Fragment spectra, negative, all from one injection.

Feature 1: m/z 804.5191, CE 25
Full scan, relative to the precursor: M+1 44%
187.9541 (172), 255.2327 (229, C16H31O2-), 281.2177 (122), 281.2485 (999, C18H33O2-), 301.2169 (539, C20H29O2-), 343.2273 (394, C22H31O3-), 478.2999 (152), 744.5516 (268), 804.5090 (624, C45H75NO9P- precursor)
-> Lipid PE 40:7;O (C45H76NO9P, [M-H]-); chains and positions are not fixed. RT 6.4 min.

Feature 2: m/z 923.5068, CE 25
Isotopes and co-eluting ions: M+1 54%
78.9578 (108), 110.9407 (56), 152.9951 (999, C3H6O5P-), 171.0050 (123), 230.0990 (49), 279.2326 (160, C18H31O2-), 433.2357 (668, C21H38O7P-), 489.2645 (61, C31H37O5-), 507.2732 (67, C24H44O9P-), 923.5063 (484, C45H81O15P2- precursor)
-> Lipid *OCC(O)COP(=O)(O)OCC(O)COP(=O)(O)OCC(O)CO* with * = 2 chains, 36:4 in total (C45H82O15P2, [M-H]-), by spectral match. RT 6.5 min.

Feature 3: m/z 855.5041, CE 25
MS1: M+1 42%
152.9951 (133, C3H6O5P-), 241.0127 (149, C6H10O8P-), 253.2177 (171, C16H29O2-), 279.2326 (131, C18H31O2-), 280.2350 (77), 303.2332 (307, C20H31O2-), 389.2097 (107, C19H34O6P-), 551.2641 (94), 768.4742 (103), 855.5017 (999, C45H76O13P- precursor)
-> Lipid: PI 16:1_20:4 (C45H77O13P, [M-H]-). RT 6.5 min.

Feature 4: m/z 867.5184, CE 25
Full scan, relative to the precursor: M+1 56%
96.9591 (41), 152.9950 (58, C3H6O5P-), 255.2323 (52, C16H31O2-), 283.2419 (292), 285.2591 (209, C21H33-), 301.2224 (62), 327.2325 (704, C22H31O2-), 329.2484 (999, C22H33O2-), 807.5370 (157), 867.5188 (657, C50H76O10P- precursor)
-> PG 22:5_22:6, C50H77O10P, [M-H]-; phosphatidylglycerol (or its isomer BMP) by its class-specific fragments. RT 6.5 min.

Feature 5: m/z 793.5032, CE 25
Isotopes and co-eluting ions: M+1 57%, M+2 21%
115.9196 (22), 152.9951 (71, C3H6O5P-), 253.2170 (115, C16H29O2-), 259.2430 (60, C19H31-), 279.2328 (999, C18H31O2-), 281.2487 (280, C18H33O2-), 301.2149 (151), 303.2326 (938, C20H31O2-), 329.2485 (85, C22H33O2-), 793.5026 (782, C44H74O10P- precursor)
-> Lipid: PG 18:2_20:4 (C44H75O10P, [M-H]-). RT 6.5 min.

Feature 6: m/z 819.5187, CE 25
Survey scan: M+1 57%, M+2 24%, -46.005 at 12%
255.2334 (55, C16H31O2-), 277.2177 (63, C18H29O2-), 279.2327 (999, C18H31O2-), 295.2281 (108, C18H31O3-), 296.2309 (74), 301.2264 (77), 329.2484 (751, C22H33O2-), 331.2629 (71), 759.5336 (126), 819.5176 (587, C46H76O10P- precursor)
-> phosphatidylglycerol (or its isomer BMP); PG 18:2_22:5; C46H77O10P; [M-H]-. Double-bond positions are not determined. RT 6.5 min.

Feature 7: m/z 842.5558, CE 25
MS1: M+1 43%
168.0418 (41), 255.2330 (410, C16H31O2-), 257.2269 (51, C19H29-), 301.2155 (97), 303.2330 (99, C20H31O2-), 304.2357 (56), 319.2275 (593, C20H31O3-), 327.2336 (50, C22H31O2-), 480.3092 (119, C23H47NO7P-), 782.5347 (999, C43H77NO9P-)
-> Lipid PC 36:4;O (C44H80NO9P, [M+HCOO]-); chains and positions are not fixed. RT 6.5 min.

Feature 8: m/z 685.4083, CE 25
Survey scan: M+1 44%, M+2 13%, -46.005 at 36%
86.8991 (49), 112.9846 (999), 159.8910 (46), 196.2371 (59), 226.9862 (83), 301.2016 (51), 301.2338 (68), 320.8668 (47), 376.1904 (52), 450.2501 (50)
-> No confident match or formula. RT 6.5 min.

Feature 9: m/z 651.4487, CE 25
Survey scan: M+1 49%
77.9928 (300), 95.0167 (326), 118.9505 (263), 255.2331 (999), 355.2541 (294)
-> No confident match or formula. RT 6.5 min.

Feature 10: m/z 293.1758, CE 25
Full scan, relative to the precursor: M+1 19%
193.1586 (87), 220.1465 (151, C14H20O2-•), 221.1291 (30), 221.1541 (693, C14H21O2-), 221.1911 (24), 236.0775 (30), 236.1050 (999, C13H16O4-•), 237.1124 (23), 249.1870 (63), 293.1764 (427, C17H25O4- precursor)
-> The ion is C17H25O4-. RT 6.5 min.

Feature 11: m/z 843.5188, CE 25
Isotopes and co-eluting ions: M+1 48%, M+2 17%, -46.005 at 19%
152.9948 (53, C3H6O5P-), 259.2428 (66, C19H31-), 285.2580 (203, C21H33-), 303.2326 (999, C20H31O2-), 305.2487 (168, C20H33O2-), 319.2277 (80, C20H31O3-), 327.2334 (81, C22H31O2-), 329.2483 (860, C22H33O2-), 783.5366 (188), 843.5182 (577, C48H76O10P- precursor)
-> [M-H]- of PG 20:4_22:5, C48H77O10P (rule-based lipid annotation). RT 6.5 min.

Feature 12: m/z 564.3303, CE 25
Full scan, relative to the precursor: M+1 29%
93.8873 (80), 110.9421 (100), 118.8434 (86), 229.7864 (119), 279.2325 (999, C18H31O2-), 301.2137 (103), 405.4718 (99), 499.7659 (96), 504.3101 (510, C25H47NO7P-)
-> Level 3: LPC 18:2 | C26H50NO7P | [M+HCOO]-. Double-bond position and branching are not determined. RT 6.5 min.

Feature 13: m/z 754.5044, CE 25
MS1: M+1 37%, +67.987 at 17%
112.9839 (115), 141.0542 (163), 255.2338 (530), 257.2295 (137), 282.9663 (125), 319.2283 (626, C20H31O3-), 452.2785 (145, C21H43NO7P-), 559.6721 (121), 618.4794 (999, C38H67O4P-•), 754.5005 (613, C41H73NO9P- precursor)
-> Ion C41H73NO9P-, likely [M-H]- of C41H74NO9P; structure open. Class: Glycerophospholipids. RT 6.6 min.

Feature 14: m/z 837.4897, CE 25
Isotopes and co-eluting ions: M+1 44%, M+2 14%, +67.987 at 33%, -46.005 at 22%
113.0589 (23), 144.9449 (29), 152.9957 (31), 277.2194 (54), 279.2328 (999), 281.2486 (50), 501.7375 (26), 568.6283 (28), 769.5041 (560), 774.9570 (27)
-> Not annotated. RT 6.6 min.

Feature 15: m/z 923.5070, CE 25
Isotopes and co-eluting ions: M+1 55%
78.9579 (102), 152.9949 (999, C3H6O5P-), 171.0057 (95, C3H8O6P-), 186.9299 (54), 228.2433 (69), 279.2327 (131, C18H31O2-), 301.2326 (53), 433.2359 (610, C21H38O7P-), 855.5043 (64), 923.5057 (492, C45H81O15P2- precursor)
-> DLCL 36:4, CCCCCC=CC=CCCCCCCCCC(=O)OCC(O)COP(=O)(O)OCC(O)COP(=O)(O)OCC(O)COC(=O)CCCCCCCCC=CC=CCCCCC or a close isomer (C45H82O15P2, [M-H]-). Class: Glycerophospholipids. RT 6.6 min.
Structure candidates for C45H82O15P2 [M-H]-, most likely first: DLCL 36:4, CCCCCC=CC=CCCCCCCCCC(=O)OCC(O)COP(=O)(O)OCC(O)COP(=O)(O)OCC(O)COC(=O)CCCCCCCCC=CC=CCCCCC (0.41); none of these (0.59)

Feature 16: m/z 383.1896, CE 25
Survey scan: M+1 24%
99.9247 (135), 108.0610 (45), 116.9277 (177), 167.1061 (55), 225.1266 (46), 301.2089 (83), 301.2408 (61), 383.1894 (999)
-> No confident match or formula. RT 6.6 min.

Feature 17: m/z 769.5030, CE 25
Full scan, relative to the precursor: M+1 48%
152.9949 (30), 277.2172 (33), 279.2327 (999, C18H31O2-), 281.2480 (42, C18H33O2-), 769.5029 (332, C42H74O10P- precursor)
-> Fragments are those of a phosphatidylglycerol (or its isomer BMP). Mass fits PG 18:2_18:2, C42H75O10P, as [M-H]-. Double-bond positions are not determined. Co-elutes with scan 14, which gives this ion as a fragment: possibly formed in the source. RT 6.6 min.

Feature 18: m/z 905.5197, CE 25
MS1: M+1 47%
152.9955 (119, C3H6O5P-), 241.0120 (279, C6H10O8P-), 279.2321 (764, C18H31O2-), 301.2208 (81), 303.2332 (488, C20H31O2-), 439.2285 (95, C30H31O3-), 464.7683 (88), 601.2787 (93, C29H46O11P-), 769.5019 (629, C42H74O10P-), 905.5219 (999, C49H78O13P- precursor)
-> [M-H]- of PI 20:4_20:4, C49H79O13P (rule-based lipid annotation). Double-bond positions are not determined. RT 6.6 min.

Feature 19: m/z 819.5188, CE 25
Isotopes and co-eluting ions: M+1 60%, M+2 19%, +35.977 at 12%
152.9942 (41), 259.2420 (55, C19H31-), 279.2325 (154, C18H31O2-), 295.2277 (60, C18H31O3-), 296.2322 (38), 303.2326 (919, C20H31O2-), 305.2482 (999, C20H33O2-), 329.2494 (86), 759.5386 (70), 819.5181 (536, C46H76O10P- precursor)
-> Lipid: PG 20:3_20:4 (C46H77O10P, [M-H]-). Chain lengths come from the fragments; sn-positions and double-bond positions are open. RT 6.6 min.

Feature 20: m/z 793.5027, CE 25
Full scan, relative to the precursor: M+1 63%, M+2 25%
115.9196 (80), 152.9949 (64, C3H6O5P-), 194.0984 (46), 253.2170 (117, C16H29O2-), 279.2330 (893, C18H31O2-), 281.2483 (238, C18H33O2-), 301.2119 (166), 303.2325 (999, C20H31O2-), 329.2456 (89), 793.5035 (874, C44H74O10P- precursor)
-> Level 3: PG 18:2_20:4 | C44H75O10P | [M-H]-. RT 6.6 min.

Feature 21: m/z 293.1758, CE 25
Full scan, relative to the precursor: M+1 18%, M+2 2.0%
144.8988 (20), 193.1595 (92, C13H21O-), 220.1463 (202, C14H20O2-•), 221.1291 (22), 221.1542 (624, C14H21O2-), 236.1052 (999, C13H16O4-•), 236.1329 (32), 249.1864 (65, C16H25O2-), 271.9704 (22), 293.1776 (421, C17H25O4- precursor)
-> The ion is C17H25O4-. RT 6.6 min.

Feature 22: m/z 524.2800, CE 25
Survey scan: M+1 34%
138.8643 (128), 143.9622 (125, C4HO4P-•), 144.9003 (144), 152.9945 (250), 157.9506 (148), 283.2424 (449, C21H31-), 301.2243 (209), 327.2321 (999, C22H31O2-), 437.2697 (198, C24H40NO4P-•), 524.2801 (360, C27H43NO7P- precursor)
-> Ion C27H43NO7P-, likely [M-H]- of C27H44NO7P; structure open. Class: Glycerophospholipids. RT 6.6 min.

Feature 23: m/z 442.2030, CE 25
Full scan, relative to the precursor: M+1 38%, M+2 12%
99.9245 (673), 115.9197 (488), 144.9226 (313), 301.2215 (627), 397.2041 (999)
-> Unknown. RT 6.6 min.

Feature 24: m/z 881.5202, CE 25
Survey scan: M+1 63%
152.9958 (54, C3H6O5P-), 223.0007 (47, C6H8O7P-), 227.7679 (56), 241.0117 (180, C6H10O8P-), 279.2337 (191, C18H31O2-), 301.2240 (41), 303.2336 (220, C20H31O2-), 415.2267 (75, C28H31O3-), 577.2838 (62), 881.5194 (999, C47H78O13P- precursor)
-> Fragments are those of a phosphatidylinositol. Mass fits PI 18:2_20:4, C47H79O13P, as [M-H]-. Double-bond positions are not determined. RT 6.6 min.

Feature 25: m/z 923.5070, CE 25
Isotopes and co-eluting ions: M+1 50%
78.9576 (58), 110.9430 (59), 152.9948 (999, C3H6O5P-), 171.0057 (58, C3H8O6P-), 279.2332 (161, C18H31O2-), 301.2197 (139), 433.2359 (640, C21H38O7P-), 489.2655 (54, C31H37O5-), 855.5004 (188), 923.5087 (444, C45H81O15P2- precursor)
-> C45H82O15P2, [M-H]-: *OCC(O)COP(=O)(O)OCC(O)COP(=O)(O)OCC(O)CO* with * = 2 chains, 36:4 in total or an isomer (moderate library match). RT 6.7 min.

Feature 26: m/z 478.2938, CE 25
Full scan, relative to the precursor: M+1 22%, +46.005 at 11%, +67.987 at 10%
135.0876 (50), 164.8177 (53), 196.0373 (68, C5H11NO5P-), 228.1786 (59), 281.2487 (999, C18H33O2-), 301.2120 (150), 301.2484 (52), 321.7610 (70), 417.3435 (55), 478.2899 (366, C23H45NO7P- precursor)
-> [M-H]- of LPE 18:1, C23H46NO7P (rule-based lipid annotation). The chain is known only by its carbons and double bonds. RT 6.7 min.

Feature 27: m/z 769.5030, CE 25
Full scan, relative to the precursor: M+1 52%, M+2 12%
152.9950 (36), 277.2169 (199, C18H29O2-), 279.2327 (999, C18H31O2-), 281.2482 (197, C18H33O2-), 301.2274 (20), 769.5022 (464, C42H74O10P- precursor)
-> Lipid: PG 18:2_18:2 (C42H75O10P, [M-H]-). Double-bond positions are not determined. RT 6.7 min.

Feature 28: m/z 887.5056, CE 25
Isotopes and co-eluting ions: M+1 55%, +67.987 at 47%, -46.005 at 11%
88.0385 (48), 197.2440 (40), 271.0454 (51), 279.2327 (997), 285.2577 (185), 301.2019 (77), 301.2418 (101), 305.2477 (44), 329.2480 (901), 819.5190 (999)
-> Unknown. RT 6.7 min.

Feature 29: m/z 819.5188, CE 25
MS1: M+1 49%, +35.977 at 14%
152.9951 (34), 231.2116 (31), 279.2328 (999, C18H31O2-), 285.2587 (159, C21H33-), 303.2330 (36), 305.2481 (39), 329.2484 (783, C22H33O2-), 819.5184 (465, C46H76O10P- precursor)
-> [M-H]- of PG 18:2_22:5, C46H77O10P (rule-based lipid annotation). Possibly an in-source product of scan 28. RT 6.7 min.

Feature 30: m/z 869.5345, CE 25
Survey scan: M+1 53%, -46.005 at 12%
152.9951 (38), 283.2428 (174, C21H31-), 285.2593 (32), 287.2748 (33), 301.2310 (53), 327.2326 (476, C22H31O2-), 327.2761 (33), 329.2489 (278, C22H33O2-), 331.2640 (999, C22H35O2-), 869.5336 (529, C50H78O10P- precursor)
-> PG 44:10, C50H79O10P, [M-H]-; phosphatidylglycerol (or its isomer BMP) by its class-specific fragments. Only the total of carbons and double bonds is known. RT 6.7 min.

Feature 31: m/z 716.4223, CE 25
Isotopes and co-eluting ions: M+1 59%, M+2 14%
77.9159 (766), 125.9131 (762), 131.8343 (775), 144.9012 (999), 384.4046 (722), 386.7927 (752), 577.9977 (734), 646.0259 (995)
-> Unassigned. RT 6.7 min.

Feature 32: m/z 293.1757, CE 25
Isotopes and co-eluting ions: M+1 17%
193.1589 (98, C13H21O-), 220.1459 (227, C14H20O2-•), 221.1541 (773, C14H21O2-), 236.1051 (999, C13H16O4-•), 236.1458 (20), 249.1862 (58, C16H25O2-), 293.1773 (458, C17H25O4- precursor)
-> Ion C17H25O4-, likely [M-H]- of C17H26O4; structure open. RT 6.7 min.
Structure candidates for C17H26O4 [M-H]-, most likely first: CC(C)(C)C1=CC(O)(CCC(=O)O)C=C(C(C)(C)C)C1=O (0.36); CCOC(=O)C1=CC(O)(C(C)(C)C)C(=O)C(C(C)(C)C)=C1 (0.04); (3,5-ditert-butyl-4-hydroxyphenyl) 3-hydroxypropanoate, CC(C)(C)c1cc(OC(=O)CCO)cc(C(C)(C)C)c1O (0.04); none of these (0.56)

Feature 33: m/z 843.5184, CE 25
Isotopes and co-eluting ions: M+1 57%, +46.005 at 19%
255.2330 (95, C16H31O2-), 259.2432 (93, C19H31-), 285.2603 (140), 303.2330 (999, C20H31O2-), 305.2487 (185, C20H33O2-), 319.2291 (110), 327.2332 (109, C22H31O2-), 329.2482 (803, C22H33O2-), 783.5334 (356), 843.5192 (696, C48H76O10P- precursor)
-> Lipid: PG 20:4_22:5 (C48H77O10P, [M-H]-). Double-bond positions are not determined. RT 6.7 min.

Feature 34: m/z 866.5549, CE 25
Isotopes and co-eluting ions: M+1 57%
109.0648 (129, C7H9O-), 168.0672 (90, C8H10NO3-), 255.2321 (656, C16H31O2-), 301.2065 (158), 301.2393 (128), 310.0787 (83), 327.2339 (117), 343.2272 (331, C22H31O3-), 480.3070 (379), 806.5321 (999, C45H77NO9P-)
-> Lipid PC 38:6;O (C46H80NO9P, [M+HCOO]-); chains and positions are not fixed. RT 6.8 min.

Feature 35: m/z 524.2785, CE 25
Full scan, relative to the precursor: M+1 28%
114.0234 (129), 152.9947 (255), 192.9884 (125), 214.0475 (130, C5H13NO6P-), 283.2430 (365, C21H31-), 327.2326 (999, C22H31O2-), 437.2695 (311, C24H40NO4P-•), 438.9861 (132)
-> LPE 22:6, C27H44NO7P, [M-H]-; lysophosphatidylethanolamine by its class-specific fragments. The chain is known only by its carbons and double bonds. RT 6.8 min.

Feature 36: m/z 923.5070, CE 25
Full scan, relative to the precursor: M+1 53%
78.9578 (101), 152.9949 (999, C3H6O5P-), 171.0060 (73, C3H8O6P-), 279.2338 (87), 301.2358 (108), 433.2366 (665, C21H38O7P-), 543.8010 (63), 849.0666 (61), 855.5092 (129), 923.5063 (536, C45H81O15P2- precursor)
-> [M-H]- of C45H82O15P2. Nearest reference: *OCC(O)COP(=O)(O)OCC(O)COP(=O)(O)OCC(O)CO* with * = 2 chains, 36:4 in total; the fit is partial. Sum composition; the individual chains are not resolved. RT 6.8 min.

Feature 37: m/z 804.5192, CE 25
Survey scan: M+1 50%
140.0110 (146, C2H7NO4P-), 151.1026 (114), 191.7700 (125), 255.2325 (310, C16H31O2-), 281.2491 (999, C18H33O2-), 301.2087 (259), 343.2278 (389, C22H31O3-), 478.2945 (164), 744.5463 (352), 804.5184 (891, C45H75NO9P- precursor)
-> Lipid PE 40:7;O (C45H76NO9P, [M-H]-); chains and positions are not fixed. RT 6.8 min.

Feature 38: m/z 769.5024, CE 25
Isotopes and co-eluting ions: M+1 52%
112.9847 (51), 152.9950 (37), 169.8884 (28), 205.0100 (28), 255.2314 (25), 277.2159 (109), 279.2328 (999, C18H31O2-), 281.2486 (144, C18H33O2-), 301.2360 (74), 769.5017 (390, C42H74O10P- precursor)
-> [M-H]- of PG 18:2_18:2, C42H75O10P (rule-based lipid annotation). Double-bond positions are not determined. RT 6.8 min.

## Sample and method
Source: Mus musculus
MS platform: Thermo Q Exactive Plus Orbitrap
Study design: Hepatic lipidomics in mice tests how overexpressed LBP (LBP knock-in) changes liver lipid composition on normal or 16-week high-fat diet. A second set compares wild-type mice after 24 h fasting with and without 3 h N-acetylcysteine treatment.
Treatment: 24 h fasting then N-acetylcysteine
Method: negative mode, reversed phase C18
Genotype: wild type
Material: liver
Time: 3 h NAC
Data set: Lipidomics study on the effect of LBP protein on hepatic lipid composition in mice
